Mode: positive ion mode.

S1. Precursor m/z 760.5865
48.9680 14; 164.9267 9; 165.1054 10; 167.1268 8; 169.0830 10; 184.0739 100 <C5H15NO4P+>; 185.0739 10; 199.1733 10; 201.1194 8; 241.1926 11; 305.0056 13; 306.8936 17; 340.2067 9; 355.2816 8 <C21H39O4+>; 363.0646 13; 412.2398 10; 424.2851 8 <C20H43NO6P+>; 482.3433 10; 507.4053 9 <C31H55O5+>; 519.1503 10; 522.3664 8; 540.3276 9; 542.7885 11; 564.0270 10; 572.3046 13; 582.4449 9 <C30H65NO7P+ (C12H18O lost)>; 634.3918 10; 643.9856 12; 649.0652 10; 654.6276 12; 695.7586 8; 722.0404 11; 729.1082 14; 745.6089 8; 748.4994 8; 760.5878 10 <C42H83NO8P+ precursor>
Interpretation: PC 34:1, C42H82NO8P, [M+H]+; phosphatidylcholine by its class-specific fragments. Only the total of carbons and double bonds is known. tR 6.5 min.

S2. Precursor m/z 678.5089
138.0588 15; 175.1356 8; 183.9134 12; 184.0720 100 <C5H15NO4P+>; 185.0744 12; 204.0847 22; 253.2690 7; 264.2682 10 <C18H34N+>; 285.1258 7; 293.2213 15; 313.2729 12 <C19H37O3+>; 313.7043 5; 348.2914 7 <C22H38NO2+>; 349.1860 6; 379.2478 8; 423.2952 8; 468.2939 8; 508.2076 12; 546.1281 10; 549.4038 7 <C33H58O4P+ (C3H15NO4 lost)>; 551.3235 10; 564.3439 8; 630.6079 8; 645.6620 6; 663.4675 15; 671.7821 9; 674.5568 7; 676.3650 8; 676.4632 8
Interpretation: Level 3: PC 28:0 | C36H72NO8P | [M+H]+. tR 8.9 min.

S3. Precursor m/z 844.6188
86.0994 9; 104.1113 8; 125.0031 7; 146.9888 7; 149.1367 8; 180.1054 8; 184.0742 100; 185.0757 7; 186.0764 8; 203.1232 7; 261.1816 6; 264.0808 8; 352.2758 7; 422.3878 7; 459.2359 6; 469.3398 7; 485.2687 6 <C25H42O7P+>; 575.5004 6 <C37H67O4+>; 661.5684 6; 661.6153 21 <C43H81O4+ (C7H6NO3P lost)>; 666.5936 7; 695.0358 6; 725.5010 8; 727.5746 6; 728.5751 6 <C45H79NO4P+ (C5H8O3 lost)>; 757.5419 6; 766.6039 6; 784.5338 6; 785.2136 7; 785.5302 9; 785.5681 11; 786.5423 14 <C46H77NO7P+ (C4H10 lost)>; 786.5635 12; 807.9864 7; 842.3647 6; 844.6079 11
Interpretation: Level 3: PC O-42:8 | C50H86NO7P | [M+H]+. tR 8.8 min.

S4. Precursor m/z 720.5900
87.0446 6 <C4H7O2+>; 87.1021 10; 117.0963 11; 179.1145 9; 183.8839 6; 184.0751 100 <C12H10NO+>; 184.1104 6 <C6H19NO3P+>; 185.0730 7; 186.0793 8; 194.1255 7; 203.2395 5; 217.1575 8 <C15H21O+>; 226.9556 6; 257.0541 8; 268.9683 6; 341.2016 9; 362.2891 8; 364.2782 9; 455.3340 7; 461.3089 8; 488.4490 6; 495.2706 8; 523.3582 5; 537.0113 6; 551.3408 6; 578.5807 6; 592.4767 7; 602.1737 6; 607.3829 7; 664.4609 5; 685.4739 12; 687.4895 7; 717.5351 7; 717.6150 6; 718.9681 7; 720.5793 12
Interpretation: ether phosphatidylcholine; PC O-32:0; C40H82NO7P; [M+H]+. Only the total of carbons and double bonds is known. tR 12.9 min.

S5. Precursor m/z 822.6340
86.0975 7 <C5H12N+>; 97.0923 7; 109.1003 7 <C8H13+>; 137.8801 8; 183.8676 8; 183.9211 10; 184.0741 100 <C5H15NO4P+>; 184.1026 10; 185.0041 7; 185.0750 9; 187.0809 6; 237.9192 7; 282.2764 6; 299.2014 8 <C20H27O2+>; 306.2846 7; 317.8831 10; 340.2876 9 <C20H38NO3+>; 371.2653 7; 408.3023 7; 437.2063 9; 501.8418 8; 551.5117 8; 566.5369 6; 650.6010 7; 681.5599 9 <C41H78O5P+ (C7H11NO2 lost)>; 725.5651 7 <C46H78O4P+ (C2H11NO3 lost)>; 735.4129 8; 753.1896 7; 759.5038 7; 761.5430 10; 766.5790 14 <C44H81NO7P+ (C4H8 lost)>; 768.5906 6 <C44H83NO7P+ (C4H6 lost)>; 769.5951 6 <C48H82O5P+ (2 H2O + NH3 lost)>; 818.6715 9; 819.5533 8; 822.6253 16
Interpretation: ether phosphatidylcholine; PC O-40:5; C48H88NO7P; [M+H]+. tR 7.7 min.

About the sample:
Instrument: maXis
This injection: run type: blank
Dataset: CF Strains ASM Media
Accession: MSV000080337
